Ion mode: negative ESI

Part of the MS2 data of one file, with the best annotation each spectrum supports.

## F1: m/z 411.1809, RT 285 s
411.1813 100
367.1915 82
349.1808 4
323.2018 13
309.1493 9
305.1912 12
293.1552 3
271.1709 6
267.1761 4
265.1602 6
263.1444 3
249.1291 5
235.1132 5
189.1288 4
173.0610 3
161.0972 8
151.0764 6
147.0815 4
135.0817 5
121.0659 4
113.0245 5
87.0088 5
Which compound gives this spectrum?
The ion is C24H27O6-. Estimated probability 1.00.
Peak assignments: 87.0088 C3H3O3-; 113.0245 C5H5O3-; 121.0659 C8H9O-; 135.0817 C9H11O-; 147.0815 C10H11O-; 151.0764 C9H11O2-; 161.0972 C11H13O-; 189.1288 C13H17O-; 235.1132 C17H15O-; 249.1291 C18H17O-; 263.1444 C19H19O-; 265.1602 C19H21O-; 267.1761 C19H23O-; 271.1709 C18H23O2-; 305.1912 C22H25O-; 309.1493 C20H21O3-; 323.2018 C22H27O2- (C2O4 lost); 349.1808 C23H25O3- (CH2O3 lost); 367.1915 C23H27O4- (CO2 lost); 411.1813 C24H27O6- precursor

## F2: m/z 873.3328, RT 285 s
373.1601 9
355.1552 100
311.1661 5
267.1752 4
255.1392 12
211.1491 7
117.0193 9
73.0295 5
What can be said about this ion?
No annotation.

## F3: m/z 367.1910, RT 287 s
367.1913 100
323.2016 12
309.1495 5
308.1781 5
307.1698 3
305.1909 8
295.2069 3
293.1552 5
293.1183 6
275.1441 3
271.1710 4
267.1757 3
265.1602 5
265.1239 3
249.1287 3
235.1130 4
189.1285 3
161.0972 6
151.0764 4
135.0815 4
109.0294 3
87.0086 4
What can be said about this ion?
The ion is C23H27O4-. Estimated probability 0.99. Co-elutes with F1, which gives this ion as a fragment: possibly formed in the source.
Peak assignments: 87.0086 C3H3O3-; 109.0294 C6H5O2-; 135.0815 C9H11O-; 151.0764 C9H11O2-; 161.0972 C11H13O-; 189.1285 C13H17O-; 235.1130 C17H15O-; 249.1287 C18H17O-; 265.1239 C18H17O2-; 265.1602 C19H21O-; 267.1757 C19H23O-; 271.1710 C18H23O2- (C5H4O2 lost); 275.1441 C20H19O- (C3H8O3 lost); 293.1183 C19H17O3- (C4H10O lost); 293.1552 C20H21O2- (C3H6O2 lost); 295.2069 C21H27O- (C2O3 lost); 305.1909 C22H25O- (CH2O3 lost); 307.1698 C21H23O2- (C2H4O2 lost); 308.1781 C21H24O2-•; 309.1495 C20H21O3- (C3H6O lost); 323.2016 C22H27O2- (CO2 lost); 367.1913 C23H27O4- precursor

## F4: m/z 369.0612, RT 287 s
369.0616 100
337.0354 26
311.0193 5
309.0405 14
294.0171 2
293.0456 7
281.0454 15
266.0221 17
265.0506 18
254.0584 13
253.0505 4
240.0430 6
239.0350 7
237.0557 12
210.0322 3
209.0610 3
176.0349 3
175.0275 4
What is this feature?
The ion is C19H13O8-. Class: Anthracenes. Estimated probability 1.00.
Peak assignments: 209.0610 C14H9O2-; 237.0557 C15H9O3-; 240.0430 C14H8O4-•; 253.0505 C15H9O4-; 254.0584 C15H10O4-•; 265.0506 C16H9O4-; 281.0454 C16H9O5- (C3H4O3 lost); 293.0456 C17H9O5- (C2H4O3 lost); 309.0405 C17H9O6- (C2H4O2 lost); 369.0616 C19H13O8- precursor

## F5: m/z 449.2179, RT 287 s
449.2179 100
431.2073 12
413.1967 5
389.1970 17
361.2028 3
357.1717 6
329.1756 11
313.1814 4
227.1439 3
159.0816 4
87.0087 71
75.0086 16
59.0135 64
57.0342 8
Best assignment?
The ion is C24H33O8-. Estimated probability 1.00.
Peak assignments: 57.0342 C3H5O-; 59.0135 C2H3O2-; 75.0086 C2H3O3-; 87.0087 C3H3O3-; 159.0816 C11H11O-; 227.1439 C16H19O-; 313.1814 C20H25O3-; 329.1756 C20H25O4-; 357.1717 C21H25O5- (C3H8O3 lost); 361.2028 C21H29O5- (C3H4O3 lost); 389.1970 C22H29O6- (C2H4O2 lost); 413.1967 C24H29O6- (2 H2O lost); 431.2073 C24H31O7- (H2O lost); 449.2179 C24H33O8- precursor

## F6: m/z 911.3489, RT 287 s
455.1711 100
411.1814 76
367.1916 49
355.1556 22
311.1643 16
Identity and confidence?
The ion is C50H55O16-. Estimated probability 0.93.
Peak assignments: 355.1556 C21H23O5-; 367.1916 C23H27O4-; 411.1814 C24H27O6-; 455.1711 C25H27O8-

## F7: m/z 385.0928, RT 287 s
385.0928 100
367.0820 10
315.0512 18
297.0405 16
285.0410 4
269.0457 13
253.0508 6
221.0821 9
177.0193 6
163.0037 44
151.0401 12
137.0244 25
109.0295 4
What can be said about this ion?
The ion is C20H17O8-. Estimated probability 1.00.
Peak assignments: 109.0295 C6H5O2-; 137.0244 C7H5O3-; 151.0401 C8H7O3-; 177.0193 C9H5O4-; 221.0821 C12H13O4-; 253.0508 C15H9O4-; 269.0457 C15H9O5-; 285.0410 C15H9O6-; 297.0405 C16H9O6- (C4H8O2 lost); 315.0512 C16H11O7- (C4H6O lost); 367.0820 C20H15O7- (H2O lost); 385.0928 C20H17O8- precursor

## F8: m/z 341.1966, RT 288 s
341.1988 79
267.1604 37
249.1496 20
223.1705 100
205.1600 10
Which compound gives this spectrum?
The ion is C18H29O6-. Estimated probability 1.00.
Peak assignments: 205.1600 C14H21O-; 223.1705 C14H23O2-; 249.1496 C15H21O3- (C3H8O3 lost); 267.1604 C15H23O4- (C3H6O2 lost); 341.1988 C18H29O6- precursor

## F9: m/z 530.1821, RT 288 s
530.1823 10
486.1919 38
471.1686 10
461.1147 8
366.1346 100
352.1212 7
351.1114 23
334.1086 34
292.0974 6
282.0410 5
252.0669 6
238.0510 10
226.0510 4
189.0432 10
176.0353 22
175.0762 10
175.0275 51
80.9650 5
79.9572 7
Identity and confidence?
Likely formula C30H29NO8 ([M-H]-, ion C30H28NO8-). Estimated probability 0.94.
Peak assignments: 175.0275 C9H5NO3-•; 175.0762 C11H11O2-; 176.0353 C9H6NO3-; 226.0510 C13H8NO3-; 238.0510 C14H8NO3-; 252.0669 C15H10NO3-; 282.0410 C15H8NO5-; 292.0974 C18H14NO3-; 334.1086 C20H16NO4-; 351.1114 C20H17NO5-•; 366.1346 C21H20NO5-; 471.1686 C28H25NO6-•; 486.1919 C29H28NO6- (CO2 lost); 530.1823 C30H28NO8- precursor

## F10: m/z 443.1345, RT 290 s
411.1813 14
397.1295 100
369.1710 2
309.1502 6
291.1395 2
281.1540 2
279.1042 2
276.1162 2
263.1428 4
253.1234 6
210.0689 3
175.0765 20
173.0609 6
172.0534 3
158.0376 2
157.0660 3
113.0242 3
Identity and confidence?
The ion is C23H23O9-. Estimated probability 1.00.
Peak assignments: 173.0609 C11H9O2-; 175.0765 C11H11O2-; 253.1234 C17H17O2-; 309.1502 C20H21O3-; 397.1295 C22H21O7- (CH2O2 lost)

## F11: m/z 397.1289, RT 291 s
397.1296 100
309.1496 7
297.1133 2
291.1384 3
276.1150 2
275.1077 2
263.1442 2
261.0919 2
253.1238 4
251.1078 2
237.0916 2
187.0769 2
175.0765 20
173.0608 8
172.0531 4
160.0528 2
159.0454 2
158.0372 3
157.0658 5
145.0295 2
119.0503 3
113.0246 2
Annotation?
The ion is C22H21O7-. Estimated probability 0.94.
Peak assignments: 113.0246 C5H5O3-; 119.0503 C8H7O-; 145.0295 C9H5O2-; 157.0658 C11H9O-; 158.0372 C10H6O2-•; 159.0454 C10H7O2-; 172.0531 C11H8O2-•; 173.0608 C11H9O2-; 175.0765 C11H11O2-; 187.0769 C12H11O2-; 237.0916 C16H13O2-; 251.1078 C17H15O2-; 253.1238 C17H17O2-; 261.0919 C18H13O2-; 263.1442 C19H19O-; 275.1077 C19H15O2-; 291.1384 C20H19O2-; 297.1133 C18H17O4-; 309.1496 C20H21O3- (C2O4 lost); 397.1296 C22H21O7- precursor

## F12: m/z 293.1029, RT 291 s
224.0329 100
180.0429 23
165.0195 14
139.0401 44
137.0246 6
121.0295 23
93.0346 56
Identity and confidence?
The ion is C15H17O6-. Class: Benzene and substituted derivatives. Estimated probability 1.00.
Peak assignments: 93.0346 C6H5O-; 121.0295 C7H5O2-; 137.0246 C7H5O3-; 139.0401 C7H7O3-; 165.0195 C8H5O4-; 180.0429 C9H8O4-•; 224.0329 C10H8O6-•

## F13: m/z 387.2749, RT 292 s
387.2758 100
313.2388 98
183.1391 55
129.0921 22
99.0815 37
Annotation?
The ion is C21H39O6-. Class: Fatty Acyls. Estimated probability 1.00.
Peak assignments: 99.0815 C6H11O-; 129.0921 C7H13O2-; 183.1391 C11H19O2-; 313.2388 C18H33O4- (C3H6O2 lost); 387.2758 C21H39O6- precursor

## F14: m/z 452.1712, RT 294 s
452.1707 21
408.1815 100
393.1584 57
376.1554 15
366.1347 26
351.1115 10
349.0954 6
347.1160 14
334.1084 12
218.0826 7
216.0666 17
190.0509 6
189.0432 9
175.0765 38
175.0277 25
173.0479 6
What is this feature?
Likely formula C25H27NO7 ([M-H]-, ion C25H26NO7-). Estimated probability 0.96.
Peak assignments: 175.0277 C9H5NO3-•; 175.0765 C11H11O2-; 190.0509 C10H8NO3-; 216.0666 C12H10NO3-; 218.0826 C12H12NO3-; 334.1084 C20H16NO4-; 347.1160 C21H17NO4-•; 366.1347 C21H20NO5- (C4H6O2 lost); 376.1554 C23H22NO4- (C2H4O3 lost); 393.1584 C23H23NO5-•; 408.1815 C24H26NO5- (CO2 lost); 452.1707 C25H26NO7- precursor

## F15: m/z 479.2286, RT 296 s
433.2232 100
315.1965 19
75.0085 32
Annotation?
The ion is C25H35O9-. Estimated probability 1.00.
Peak assignments: 75.0085 C2H3O3-; 315.1965 C20H27O3-; 433.2232 C24H33O7- (CH2O2 lost)

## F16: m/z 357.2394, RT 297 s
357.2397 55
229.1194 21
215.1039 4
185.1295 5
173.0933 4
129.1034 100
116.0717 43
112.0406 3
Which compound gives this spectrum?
The ion is C18H33N2O5-. Class: Carboxylic acids and derivatives. Estimated probability 0.99.
Peak assignments: 116.0717 C5H10NO2-; 129.1034 C6H13N2O-; 185.1295 C9H17N2O2-; 229.1194 C10H17N2O4-; 357.2397 C18H33N2O5- precursor

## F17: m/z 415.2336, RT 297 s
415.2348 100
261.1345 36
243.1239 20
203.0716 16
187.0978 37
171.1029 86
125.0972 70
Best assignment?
The ion is C21H35O8-. Class: Fatty Acyls. Estimated probability 1.00.
Peak assignments: 125.0972 C8H13O-; 171.1029 C9H15O3-; 187.0978 C9H15O4-; 203.0716 C12H11O3-; 243.1239 C12H19O5-; 261.1345 C12H21O6-; 415.2348 C21H35O8- precursor

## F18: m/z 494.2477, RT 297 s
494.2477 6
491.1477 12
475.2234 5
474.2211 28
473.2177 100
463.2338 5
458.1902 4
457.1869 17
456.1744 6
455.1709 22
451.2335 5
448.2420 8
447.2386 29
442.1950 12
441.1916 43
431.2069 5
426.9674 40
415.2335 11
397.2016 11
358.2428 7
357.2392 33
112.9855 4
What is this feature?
No annotation.

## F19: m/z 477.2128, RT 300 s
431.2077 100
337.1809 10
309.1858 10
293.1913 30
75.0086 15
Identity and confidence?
The ion is C25H33O9-. Estimated probability 0.99.
Peak assignments: 75.0086 C2H3O3-; 293.1913 C21H25O-; 309.1858 C21H25O2-; 337.1809 C22H25O3-; 431.2077 C24H31O7- (CH2O2 lost)

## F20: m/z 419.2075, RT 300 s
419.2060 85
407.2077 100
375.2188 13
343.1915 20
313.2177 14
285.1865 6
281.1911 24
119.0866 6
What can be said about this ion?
The ion is C23H31O7-. Estimated probability 0.99.
Peak assignments: 119.0866 C9H11-; 281.1911 C20H25O-; 285.1865 C19H25O2-; 313.2177 C21H29O2-; 343.1915 C21H27O4- (C2H4O3 lost); 375.2188 C22H31O5- (CO2 lost); 419.2060 C23H31O7- precursor
